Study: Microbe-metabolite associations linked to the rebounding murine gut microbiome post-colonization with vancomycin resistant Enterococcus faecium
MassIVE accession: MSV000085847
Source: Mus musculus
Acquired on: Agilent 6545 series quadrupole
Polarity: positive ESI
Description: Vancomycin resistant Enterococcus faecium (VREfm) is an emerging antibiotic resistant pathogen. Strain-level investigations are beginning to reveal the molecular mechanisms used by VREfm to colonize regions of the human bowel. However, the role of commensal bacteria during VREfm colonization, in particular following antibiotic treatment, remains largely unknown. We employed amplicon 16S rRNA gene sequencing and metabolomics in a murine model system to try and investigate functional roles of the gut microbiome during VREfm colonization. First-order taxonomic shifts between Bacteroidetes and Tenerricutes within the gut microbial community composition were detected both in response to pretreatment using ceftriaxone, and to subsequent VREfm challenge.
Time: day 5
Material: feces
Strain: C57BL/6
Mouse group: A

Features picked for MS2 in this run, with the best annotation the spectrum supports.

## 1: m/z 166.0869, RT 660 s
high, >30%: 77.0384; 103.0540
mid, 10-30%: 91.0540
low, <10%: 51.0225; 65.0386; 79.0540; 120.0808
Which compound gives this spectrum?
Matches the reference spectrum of Phenylalanine. Formula C9H11NO2, ion [M+H]+, structure NC(Cc1ccccc1)C(=O)O. Stereochemistry is not determined. Compound class: Organic acids and derivatives > Carboxylic acids and derivatives.
Peak assignments: 51.0225 C4H3+; 65.0386 C5H5+; 77.0384 C6H5+ phenyl; 79.0540 C6H7+ from *c1ccccc1; 91.0540 C7H7+ benzyl/tropylium; 103.0540 C8H7+ (CH5NO2 lost); 120.0808 C8H10N+ phenylalanine immonium

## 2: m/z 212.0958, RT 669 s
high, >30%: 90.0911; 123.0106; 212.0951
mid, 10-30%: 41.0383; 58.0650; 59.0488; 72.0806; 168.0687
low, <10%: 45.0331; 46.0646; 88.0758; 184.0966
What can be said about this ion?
Composition C7H18NO4S+; not identified further. Likely class: Organic sulfonic acids and derivatives.
Peak assignments: 41.0383 C3H5+; 45.0331 C2H5O+; 46.0646 C2H8N+; 58.0650 C3H8N+; 59.0488 C3H7O+; 72.0806 C4H10N+; 88.0758 C4H10NO+; 90.0911 C4H12NO+; 123.0106 C3H7O3S+ (C4H11NO lost); 168.0687 C5H14NO3S+ (C2H4O lost); 212.0951 precursor
Possible structures for C7H17NO4S [M+H]+ (probability): C[N+](C)(CCO)CCCS(=O)(=O)[O-]: 30%; something else: 70%

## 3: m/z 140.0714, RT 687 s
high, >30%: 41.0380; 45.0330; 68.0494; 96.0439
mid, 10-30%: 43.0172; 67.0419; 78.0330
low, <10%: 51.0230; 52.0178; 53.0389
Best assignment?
Composition C7H10NO2+; not identified further.
Peak assignments: 41.0380 C3H5+ (C4H5NO2 lost); 43.0172 C2H3O+ (C5H7NO lost); 45.0330 C2H5O+ (C5H5NO lost); 51.0230 C4H3+ (C3H7NO2 lost); 52.0178 C3H2N+ (C4H8O2 lost); 53.0389 C4H5+ (C3H5NO2 lost); 68.0494 C4H6N+ (C3H4O2 lost); 78.0330 C5H4N+ (C2H6O2 lost); 96.0439 C5H6NO+ (C2H4O lost)
Possible structures for C7H10NO2 [M]+ (probability): 1-(2-hydroxyethyl)pyridin-1-ium-3-ol, OCC[n+]1cccc(O)c1: 18%; something else: 82%

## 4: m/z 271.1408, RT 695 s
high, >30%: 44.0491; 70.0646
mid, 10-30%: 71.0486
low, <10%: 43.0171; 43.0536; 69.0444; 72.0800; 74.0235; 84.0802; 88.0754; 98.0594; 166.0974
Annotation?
C11H19N4O4+; most likely C11H18N4O4 as [M+H]+. No structure assigned. Likely class: Carboxylic acids and derivatives.
Peak assignments: 43.0171 C2H3O+; 43.0536 C3H7+; 44.0491 C2H6N+; 69.0444 C3H5N2+; 70.0646 C4H8N+; 71.0486 C4H7O+; 72.0800 C4H10N+; 74.0235 C2H4NO2+; 84.0802 C5H10N+; 88.0754 C4H10NO+; 98.0594 C5H8NO+; 166.0974 C8H12N3O+
Possible structures for C11H18N4O4 [M+H]+ (probability): CC(=O)NC(CCCN=C1NC(=O)C(C)N1)C(=O)O (in silico): 22%; something else: 78%

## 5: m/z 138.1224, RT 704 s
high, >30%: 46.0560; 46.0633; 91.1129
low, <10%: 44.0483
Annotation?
Unknown.

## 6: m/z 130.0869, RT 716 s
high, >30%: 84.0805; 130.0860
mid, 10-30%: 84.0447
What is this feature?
C6H12NO2+; most likely C6H11NO2 as [M+H]+. No structure assigned. Likely class: Carboxylic acids and derivatives.
Peak assignments: 84.0447 C4H6NO+ (C2H6O lost); 84.0805 C5H10N+ (CH2O2 lost); 130.0860 precursor
Possible structures for C6H11NO2 [M+H]+ (probability): Pipecolic acid, O=C(O)C1CCCCN1: 37%; something else: 63%

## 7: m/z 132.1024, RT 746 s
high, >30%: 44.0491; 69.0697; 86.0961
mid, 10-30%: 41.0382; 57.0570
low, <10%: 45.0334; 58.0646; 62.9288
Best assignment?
Tentative: Isoleucine (C6H13NO2, [M+H]+), CCC(C)C(N)C(=O)O, or a close isomer. Alternative with the same formula: Norleucine (CCCCC(N)C(=O)O). (Carboxylic acids and derivatives).
Peak assignments: 41.0382 C3H5+ (C3H9NO2 lost); 44.0491 C2H6N+ (C4H8O2 lost); 45.0334 C2H5O+ (C4H9NO lost); 58.0646 C3H8N+ (C3H6O2 lost); 69.0697 C5H9+ (CH5NO2 lost); 86.0961 C5H12N+ (CH2O2 lost)

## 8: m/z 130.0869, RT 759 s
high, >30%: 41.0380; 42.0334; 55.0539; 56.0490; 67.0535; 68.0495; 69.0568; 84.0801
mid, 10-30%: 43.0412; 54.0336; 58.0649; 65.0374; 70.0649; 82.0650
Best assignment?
C6H12NO2+; most likely C6H11NO2 as [M+H]+. No structure assigned.
Peak assignments: 41.0380 C3H5+ (C3H7NO2 lost); 42.0334 C2H4N+ (C4H8O2 lost); 54.0336 C3H4N+ (C3H8O2 lost); 55.0539 C4H7+ (C2H5NO2 lost); 56.0490 C3H6N+ (C3H6O2 lost); 58.0649 C3H8N+ (C3H4O2 lost); 67.0535 C5H7+ (CH5NO2 lost); 68.0495 C4H6N+ (C2H6O2 lost); 70.0649 C4H8N+ (C2H4O2 lost); 82.0650 C5H8N+ (CH4O2 lost); 84.0801 C5H10N+ (CH2O2 lost)
Possible structures for C6H11NO2 [M+H]+ (probability): Coronamic acid, CCC1CC1(N)C(=O)O: 6%; 3,3-dimethylazetidine-2-carboxylic acid, CC1(C)CNC1C(=O)O: 4%; 4-Methyl-2-pyroolidine carboxylic acid, CC1CNC(C(=O)O)C1: 3%; something else: 87%

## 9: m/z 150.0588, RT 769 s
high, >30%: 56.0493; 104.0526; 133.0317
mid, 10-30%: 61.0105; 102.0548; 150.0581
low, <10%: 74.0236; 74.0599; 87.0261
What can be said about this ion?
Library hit: Methionine; C5H11NO2S; [M+H]+; CSCCC(N)C(=O)O. Compound class: Organic acids and derivatives > Carboxylic acids and derivatives.
Peak assignments: 56.0493 C3H6N+ (C2H6O2S lost); 61.0105 C2H5S+ (C3H7NO2 lost); 74.0236 C2H4NO2+ (C3H8S lost); 74.0599 C3H8NO+ (C2H4OS lost); 87.0261 C4H7S+ (CH5NO2 lost); 102.0548 C4H8NO2+ (CH4S lost); 104.0526 C4H10NS+ (CH2O2 lost); 133.0317 C5H9O2S+ (NH3 lost); 150.0581 precursor

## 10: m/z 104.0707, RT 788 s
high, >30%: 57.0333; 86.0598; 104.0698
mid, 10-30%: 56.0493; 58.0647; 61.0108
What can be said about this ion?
C4H10NO2+; most likely C4H9NO2 as [M+H]+. No structure assigned.
Peak assignments: 56.0493 C3H6N+ (CH4O2 lost); 57.0333 C3H5O+ (CH5NO lost); 58.0647 C3H8N+ (CH2O2 lost); 86.0598 C4H8NO+ (H2O lost); 104.0698 precursor
Possible structures for C4H9NO2 [M+H]+ (probability): 3-aminoisobutanoic acid, CC(CN)C(=O)O: 29%; something else: 71%

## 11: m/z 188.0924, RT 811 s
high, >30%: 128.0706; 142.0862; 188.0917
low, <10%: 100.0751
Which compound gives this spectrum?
C8H14NO4+; most likely C8H13NO4 as [M+H]+. No structure assigned. Likely class: Carboxylic acids and derivatives.
Peak assignments: 100.0751 C5H10NO+ (C3H4O3 lost); 128.0706 C6H10NO2+ (C2H4O2 lost); 142.0862 C7H12NO2+ (CH2O2 lost); 188.0917 precursor
Possible structures for C8H13NO4 [M+H]+ (probability): 1-(2-carboxyethyl)pyrrolidine-2-carboxylic acid, O=C(O)CCN1CCCC1C(=O)O: 50%; something else: 50%

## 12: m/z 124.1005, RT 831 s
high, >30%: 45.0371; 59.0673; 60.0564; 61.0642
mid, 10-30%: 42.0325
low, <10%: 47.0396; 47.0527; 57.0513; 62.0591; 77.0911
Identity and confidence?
Unknown.

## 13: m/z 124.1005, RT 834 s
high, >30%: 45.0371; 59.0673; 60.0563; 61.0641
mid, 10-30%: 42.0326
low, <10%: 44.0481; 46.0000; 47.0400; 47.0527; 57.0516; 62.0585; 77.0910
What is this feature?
Unassigned.

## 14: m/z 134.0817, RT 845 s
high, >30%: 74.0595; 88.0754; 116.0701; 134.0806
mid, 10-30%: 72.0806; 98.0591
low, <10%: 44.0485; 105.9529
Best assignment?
C5H12NO3+; most likely C5H11NO3 as [M+H]+. No structure assigned. Likely class: Carboxylic acids and derivatives.
Peak assignments: 44.0485 C2H6N+ (C3H6O3 lost); 72.0806 C4H10N+ (CH2O3 lost); 74.0595 C3H8NO+ (C2H4O2 lost); 88.0754 C4H10NO+ (CH2O2 lost); 98.0591 C5H8NO+ (2 H2O lost); 116.0701 C5H10NO2+ (H2O lost); 134.0806 precursor
Possible structures for C5H11NO3 [M+H]+ (probability): 2-Amino-4-hydroxy-3-methylbutanoic acid, CC(CO)C(N)C(=O)O: 6%; CC(C)(O)C(N)C(=O)O: 6%; CCC(O)C(N)C(=O)O: 4%; something else: 84%

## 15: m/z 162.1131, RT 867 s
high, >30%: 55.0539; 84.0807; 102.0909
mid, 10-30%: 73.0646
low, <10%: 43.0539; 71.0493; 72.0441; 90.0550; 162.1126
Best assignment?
Composition C7H16NO3+; not identified further.
Peak assignments: 43.0539 C3H7+; 55.0539 C4H7+; 71.0493 C4H7O+ (C3H9NO2 lost); 72.0441 C3H6NO+ (C4H10O2 lost); 73.0646 C4H9O+ (C3H7NO2 lost); 84.0807 C5H10N+ (C2H6O3 lost); 90.0550 C3H8NO2+ (C4H8O lost); 102.0909 C5H12NO+ (C2H4O2 lost); 162.1126 precursor

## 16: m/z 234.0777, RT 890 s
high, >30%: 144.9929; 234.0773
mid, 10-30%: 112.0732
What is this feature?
C7H17NNaO4S+; most likely C7H17NO4S as [M+Na]+. No structure assigned. Likely class: Organic sulfonic acids and derivatives.
Peak assignments: 112.0732 C4H11NNaO+; 144.9929 C3H6NaO3S+ (C4H11NO lost); 234.0773 precursor
Possible structures for C7H17NO4S [M+Na]+ (probability): C[N+](C)(CCO)CCCS(=O)(=O)[O-]: 50%; something else: 50%

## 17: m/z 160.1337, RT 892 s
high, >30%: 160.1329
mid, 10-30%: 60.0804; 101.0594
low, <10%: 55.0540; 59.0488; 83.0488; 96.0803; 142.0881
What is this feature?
Composition C8H18NO2+; not identified further.
Peak assignments: 55.0540 C4H7+; 59.0488 C3H7O+; 60.0804 C3H10N+; 83.0488 C5H7O+ (C3H11NO lost); 96.0803 C6H10N+ (C2H8O2 lost); 101.0594 C5H9O2+ (C3H9N lost); 160.1329 precursor

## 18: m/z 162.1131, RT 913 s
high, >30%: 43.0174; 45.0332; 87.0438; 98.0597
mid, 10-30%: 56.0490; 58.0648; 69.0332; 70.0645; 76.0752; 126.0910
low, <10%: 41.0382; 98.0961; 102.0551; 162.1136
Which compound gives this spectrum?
Composition C7H16NO3+; not identified further.
Peak assignments: 41.0382 C3H5+; 43.0174 C2H3O+; 45.0332 C2H5O+; 56.0490 C3H6N+; 58.0648 C3H8N+; 69.0332 C4H5O+ (C3H11NO2 lost); 70.0645 C4H8N+ (C3H8O3 lost); 76.0752 C3H10NO+ (C4H6O2 lost); 87.0438 C4H7O2+ (C3H9NO lost); 98.0597 C5H8NO+ (C2H8O2 lost); 98.0961 C6H12N+ (CH2O2 + H2O lost); 102.0551 C4H8NO2+ (C3H8O lost); 126.0910 C7H12NO+ (2 H2O lost); 162.1136 precursor

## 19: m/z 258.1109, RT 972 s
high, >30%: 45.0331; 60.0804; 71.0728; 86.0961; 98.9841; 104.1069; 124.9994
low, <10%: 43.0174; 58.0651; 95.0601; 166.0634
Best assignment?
C8H20NO6P, seen as [M+H]+. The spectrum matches Glycero-3-phosphocholine, C[N+](C)(C)CCOP(=O)([O-])OCC(O)CO (MSI level 2). Compound class: Lipids and lipid-like molecules / Glycerophospholipids.
Peak assignments: 45.0331 C2H5O+; 58.0651 C3H8N+ dimethyliminium; 60.0804 C3H10N+ protonated trimethylamine; 86.0961 C5H12N+; 98.9841 H4O4P+; 104.1069 C5H14NO+ choline; 124.9994 C2H6O4P+; 166.0634 C5H13NO3P+ from *P(=O)([O-])OCC[N+](C)(C)C

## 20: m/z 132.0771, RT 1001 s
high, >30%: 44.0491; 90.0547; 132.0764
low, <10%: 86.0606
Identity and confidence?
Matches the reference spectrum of Creatine. Formula C4H9N3O2, ion [M+H]+, structure CN(CC(=O)O)C(=N)N. Isomers are not excluded. Class: Organic acids and derivatives > Carboxylic acids and derivatives.
Peak assignments: 44.0491 C2H6N+ (C2H4N2O2 lost); 90.0547 C3H8NO2+ (CH2N2 lost); 132.0764 precursor

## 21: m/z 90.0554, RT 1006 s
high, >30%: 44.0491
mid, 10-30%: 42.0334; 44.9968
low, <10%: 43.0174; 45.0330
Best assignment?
C3H8NO2+; most likely C3H7NO2 as [M+H]+. No structure assigned. Likely class: Carboxylic acids and derivatives.
Peak assignments: 42.0334 C2H4N+ (CH4O2 lost); 43.0174 C2H3O+ (CH5NO lost); 44.0491 C2H6N+ (CH2O2 lost); 44.9968 CHO2+ (C2H7N lost); 45.0330 C2H5O+ (CH3NO lost)
Possible structures for C3H7NO2 [M+H]+ (probability): Alanine, CC(N)C(=O)O: 48%; Sarcosine, CNCC(=O)O: 10%; beta-Alanine, NCCC(=O)O: 5%; something else: 37%

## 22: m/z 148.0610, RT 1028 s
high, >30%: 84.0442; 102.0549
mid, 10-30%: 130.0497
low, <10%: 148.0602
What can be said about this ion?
[M+H]+, C5H9NO4, NC(CCC(=O)O)C(=O)O, glutamic acid [level 2]. (Organic acids and derivatives / Carboxylic acids and derivatives).
Peak assignments: 84.0442 C4H6NO+ (CH2O2 + H2O lost); 102.0549 C4H8NO2+ (CH2O2 lost); 130.0497 C5H8NO3+ (H2O lost); 148.0602 precursor

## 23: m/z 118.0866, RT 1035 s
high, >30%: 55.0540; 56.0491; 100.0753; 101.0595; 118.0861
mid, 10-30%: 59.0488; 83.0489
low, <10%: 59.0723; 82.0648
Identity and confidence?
[M+H]+ of C5H11NO2. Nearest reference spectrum 5-aminopentanoate, NCCCCC(=O)O; the fit is partial, so an isomer is as likely. Alternative with the same formula: 3-Amino-2,2-dimethylpropanoic acid (CC(C)(CN)C(=O)O). Compound class: Organic acids and derivatives > Carboxylic acids and derivatives.
Peak assignments: 55.0540 C4H7+ (CH5NO2 lost); 56.0491 C3H6N+ (C2H6O2 lost); 59.0488 C3H7O+ (C2H5NO lost); 82.0648 C5H8N+ (2 H2O lost); 83.0489 C5H7O+ (H2O + NH3 lost); 100.0753 C5H10NO+ (H2O lost); 101.0595 C5H9O2+ (NH3 lost); 118.0861 precursor

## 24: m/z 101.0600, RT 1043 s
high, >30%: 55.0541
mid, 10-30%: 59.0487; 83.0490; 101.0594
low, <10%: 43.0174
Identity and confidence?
C5H9O2+; most likely C5H8O2 as [M+H]+. No structure assigned.
Peak assignments: 43.0174 C2H3O+ (C3H6O lost); 55.0541 C4H7+ (CH2O2 lost); 59.0487 C3H7O+ (C2H2O lost); 83.0490 C5H7O+ (H2O lost); 101.0594 precursor
Possible structures for C5H8O2 [M+H]+ (probability): 5-valerolactone, O=C1CCCCO1: 44%; Gamma-Valerolactone, CC1CCC(=O)O1: 5%; something else: 51%

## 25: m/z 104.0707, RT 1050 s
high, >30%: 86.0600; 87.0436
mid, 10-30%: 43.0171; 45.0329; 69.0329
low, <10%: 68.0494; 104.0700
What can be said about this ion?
[M+H]+, C4H9NO2, NCCCC(=O)O, gamma-Aminobutyric acid [level 2]. (Organic acids and derivatives / Carboxylic acids and derivatives).
Peak assignments: 43.0171 C2H3O+ (C2H7NO lost); 45.0329 C2H5O+ (C2H5NO lost); 68.0494 C4H6N+ (2 H2O lost); 69.0329 C4H5O+ (H2O + NH3 lost); 86.0600 C4H8NO+ (H2O lost); 87.0436 C4H7O2+ (NH3 lost); 104.0700 precursor

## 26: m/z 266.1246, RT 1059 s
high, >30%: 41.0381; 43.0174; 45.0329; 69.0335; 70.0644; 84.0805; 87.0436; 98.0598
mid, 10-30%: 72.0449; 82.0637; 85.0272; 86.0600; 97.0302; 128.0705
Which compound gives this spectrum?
C10H20NO7+; most likely C10H19NO7 as [M+H]+. No structure assigned. Likely class: Carboxylic acids and derivatives.
Peak assignments: 41.0381 C3H5+; 43.0174 C2H3O+; 45.0329 C2H5O+; 69.0335 C4H5O+; 70.0644 C4H8N+; 72.0449 C3H6NO+; 84.0805 C5H10N+; 86.0600 C4H8NO+; 87.0436 C4H7O2+; 98.0598 C5H8NO+; 128.0705 C6H10NO2+
Possible structures for C10H19NO7 [M+H]+ (probability): O=C(O)CCCNCC1(O)OCC(O)C(O)C1O: 18%; 1-[(3-carboxypropyl)amino]-1-deoxy-fructofuranose, O=C(O)CCCNCC1(O)OC(CO)C(O)C1O: 17%; something else: 65%

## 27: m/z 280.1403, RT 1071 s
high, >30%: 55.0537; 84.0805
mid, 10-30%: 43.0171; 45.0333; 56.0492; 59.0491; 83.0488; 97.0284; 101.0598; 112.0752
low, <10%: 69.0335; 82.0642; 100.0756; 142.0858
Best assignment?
C11H22NO7+; most likely C11H21NO7 as [M+H]+. No structure assigned.
Peak assignments: 43.0171 C2H3O+; 45.0333 C2H5O+; 55.0537 C4H7+; 56.0492 C3H6N+; 59.0491 C3H7O+; 69.0335 C4H5O+; 82.0642 C5H8N+; 83.0488 C5H7O+; 84.0805 C5H10N+; 97.0284 C5H5O2+; 100.0756 C5H10NO+; 101.0598 C5H9O2+; 112.0752 C6H10NO+; 142.0858 C7H12NO2+
Possible structures for C11H21NO7 [M+H]+ (probability): O=C(O)CCCCNCC1(O)OC(CO)C(O)C1O (in silico): 7%; O=C(O)CCCCNCC1OC(O)(CO)C(O)C1O: 4%; O=C(O)CCCCNCC(=O)C(O)C(O)C(O)CO: 4%; O=C(O)CCCCNCC1(O)OCC(O)C(O)C1O (in silico): 3%; something else: 82%

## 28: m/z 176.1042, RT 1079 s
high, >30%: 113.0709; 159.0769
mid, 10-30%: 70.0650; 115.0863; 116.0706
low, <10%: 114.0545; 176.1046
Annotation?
Neutral formula C6H13N3O3 ([M+H]+); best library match Citrulline, SMILES NC(=O)NCCCC(N)C(=O)O. Class: Carboxylic acids and derivatives.
Peak assignments: 70.0650 C4H8N+; 113.0709 C5H9N2O+ (CH5NO2 lost); 114.0545 C5H8NO2+ (CH6N2O lost); 115.0863 C5H11N2O+ (CH3NO2 lost); 116.0706 C5H10NO2+ from *CCCC(N)C(=O)O; 159.0769 C6H11N2O3+ (NH3 lost); 176.1046 precursor

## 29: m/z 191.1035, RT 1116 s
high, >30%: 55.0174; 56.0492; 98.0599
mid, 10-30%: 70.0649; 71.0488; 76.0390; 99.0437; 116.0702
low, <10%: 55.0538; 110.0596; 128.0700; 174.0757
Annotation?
C7H15N2O4+; most likely C7H14N2O4 as [M+H]+. No structure assigned. Likely class: Carboxylic acids and derivatives.
Peak assignments: 55.0174 C3H3O+; 55.0538 C4H7+; 56.0492 C3H6N+; 70.0649 C4H8N+; 71.0488 C4H7O+; 76.0390 C2H6NO2+; 98.0599 C5H8NO+ (C2H7NO3 lost); 99.0437 C5H7O2+ (C2H8N2O2 lost); 110.0596 C6H8NO+ (CH7NO3 lost); 116.0702 C5H10NO2+ (C2H5NO2 lost); 128.0700 C6H10NO2+ (CH5NO2 lost); 174.0757 C7H12NO4+ (NH3 lost)
Possible structures for C7H14N2O4 [M+H]+ (probability): NCC(O)CCC(=O)NCC(=O)O (in silico): 14%; something else: 86%

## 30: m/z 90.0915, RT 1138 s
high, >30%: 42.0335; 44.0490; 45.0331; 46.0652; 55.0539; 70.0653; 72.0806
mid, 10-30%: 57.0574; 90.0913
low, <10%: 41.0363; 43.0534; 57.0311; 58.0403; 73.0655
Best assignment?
Composition C4H12NO+; not identified further. May be an in-source fragment.
Peak assignments: 42.0335 C2H4N+ (C2H8O lost); 43.0534 C3H7+ (CH5NO lost); 44.0490 C2H6N+ (C2H6O lost); 45.0331 C2H5O+ (C2H7N lost); 46.0652 C2H8N+ (C2H4O lost); 55.0539 C4H7+ (H2O + NH3 lost); 72.0806 C4H10N+ (H2O lost); 73.0655 C4H9O+ (NH3 lost); 90.0913 precursor

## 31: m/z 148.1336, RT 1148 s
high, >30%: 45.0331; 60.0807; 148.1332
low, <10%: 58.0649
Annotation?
C7H18NO2+; most likely C7H18NO2 as [M]+. No structure assigned. Likely class: Organonitrogen compounds.
Peak assignments: 45.0331 C2H5O+; 58.0649 C3H8N+ (C4H10O2 lost); 60.0807 C3H10N+ (C4H8O2 lost); 148.1332 precursor
Possible structures for C7H18NO2 [M]+ (probability): 2-(2-hydroxyethoxy)ethyl-trimethylazanium, C[N+](C)(C)CCOCCO: 14%; 2-(methoxymethoxy)ethyl-trimethylazanium, COCOCC[N+](C)(C)C: 10%; something else: 76%

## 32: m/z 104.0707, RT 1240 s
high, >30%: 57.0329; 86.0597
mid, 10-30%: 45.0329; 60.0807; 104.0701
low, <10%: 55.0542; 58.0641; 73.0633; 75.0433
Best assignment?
[M+H]+, C4H9NO2, CC(CN)C(=O)O, 3-aminoisobutanoic acid [level 2]. (Organic acids and derivatives > Carboxylic acids and derivatives).
Peak assignments: 57.0329 C3H5O+ (CH5NO lost); 75.0433 C3H7O2+ (CH3N lost); 86.0597 C4H8NO+ (H2O lost); 104.0701 precursor

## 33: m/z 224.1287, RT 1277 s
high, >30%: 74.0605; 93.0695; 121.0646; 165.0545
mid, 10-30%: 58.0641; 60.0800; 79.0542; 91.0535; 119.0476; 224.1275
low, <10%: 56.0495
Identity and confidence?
Composition C12H18NO3+; not identified further.
Peak assignments: 56.0495 C3H6N+; 58.0641 C3H8N+; 60.0800 C3H10N+; 74.0605 C3H8NO+; 79.0542 C6H7+; 91.0535 C7H7+; 93.0695 C7H9+; 121.0646 C8H9O+; 165.0545 C9H9O3+ (C3H9N lost); 224.1275 precursor
Possible structures for C12H18NO3 [M]+ (probability): tyrosine betaine, C[N+](C)(C)C(Cc1ccc(O)cc1)C(=O)O: 10%; C[N+](C)(C)CC(OC(=O)O)c1ccccc1 (in silico): 5%; something else: 85%
